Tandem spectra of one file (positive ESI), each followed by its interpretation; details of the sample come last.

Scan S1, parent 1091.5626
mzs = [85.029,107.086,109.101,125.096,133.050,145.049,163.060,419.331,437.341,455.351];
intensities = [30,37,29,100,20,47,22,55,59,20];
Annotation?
Ion formula C53H87O23+; adduct and structure open. Class: Prenol lipids. Observed at 298 s.
Assigned peaks: m/z 455.351 C30H47O3+; m/z 437.341 C30H45O2+; m/z 419.331 C30H43O+; m/z 163.060 C6H11O5+; m/z 133.050 C5H9O4+; m/z 125.096 C8H13O+; m/z 109.101 C8H13+; m/z 107.086 C8H11+; m/z 85.029 C4H5O2+

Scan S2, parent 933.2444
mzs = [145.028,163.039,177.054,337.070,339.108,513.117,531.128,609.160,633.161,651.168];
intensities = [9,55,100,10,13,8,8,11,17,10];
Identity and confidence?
C46H45O21+; most likely C46H44O21 as [M+H]+. No structure assigned. Class: Flavonoids. Observed at 296 s.
Assigned peaks: m/z 633.161 C33H29O13+; m/z 609.160 C31H29O13+; m/z 531.128 C29H23O10+; m/z 513.117 C29H21O9+; m/z 339.108 C16H19O8+; m/z 337.070 C19H13O6+; m/z 177.054 C10H9O3+; m/z 163.039 C9H7O3+; m/z 145.028 C9H5O2+

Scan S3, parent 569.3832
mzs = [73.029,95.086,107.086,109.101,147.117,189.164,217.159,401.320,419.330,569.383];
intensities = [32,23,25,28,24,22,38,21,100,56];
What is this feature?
Ion formula C35H53O6+; adduct and structure open. Observed at 298 s.
Assigned peaks: m/z 569.383 C35H53O6+ (precursor); m/z 419.330 C30H43O+; m/z 401.320 C30H41+; m/z 217.159 C15H21O+; m/z 189.164 C14H21+; m/z 109.101 C8H13+; m/z 107.086 C8H11+; m/z 95.086 C7H11+; m/z 73.029 C3H5O2+

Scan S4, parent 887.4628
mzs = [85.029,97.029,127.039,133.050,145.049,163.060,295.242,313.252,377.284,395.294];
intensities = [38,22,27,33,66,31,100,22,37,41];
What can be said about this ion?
Ion formula C44H71O18+; adduct and structure open. Class: Steroids and steroid derivatives. Observed at 295 s.
Assigned peaks: m/z 395.294 C27H39O2+; m/z 377.284 C27H37O+; m/z 313.252 C22H33O+; m/z 295.242 C22H31+; m/z 163.060 C6H11O5+; m/z 133.050 C5H9O4+; m/z 97.029 C5H5O2+; m/z 85.029 C4H5O2+

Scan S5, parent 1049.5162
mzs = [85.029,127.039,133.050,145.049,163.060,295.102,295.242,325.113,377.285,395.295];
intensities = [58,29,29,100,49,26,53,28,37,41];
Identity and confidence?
Ion formula C50H81O23+; adduct and structure open. Class: Steroids and steroid derivatives. Observed at 296 s.
Assigned peaks: m/z 395.295 C27H39O2+; m/z 377.285 C27H37O+; m/z 325.113 C12H21O10+; m/z 295.242 C22H31+; m/z 295.102 C11H19O9+; m/z 163.060 C6H11O5+; m/z 133.050 C5H9O4+; m/z 85.029 C4H5O2+

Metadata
Sample origin: Thalictrum dioicum
Acquired on: Orbitrap Fusion
Run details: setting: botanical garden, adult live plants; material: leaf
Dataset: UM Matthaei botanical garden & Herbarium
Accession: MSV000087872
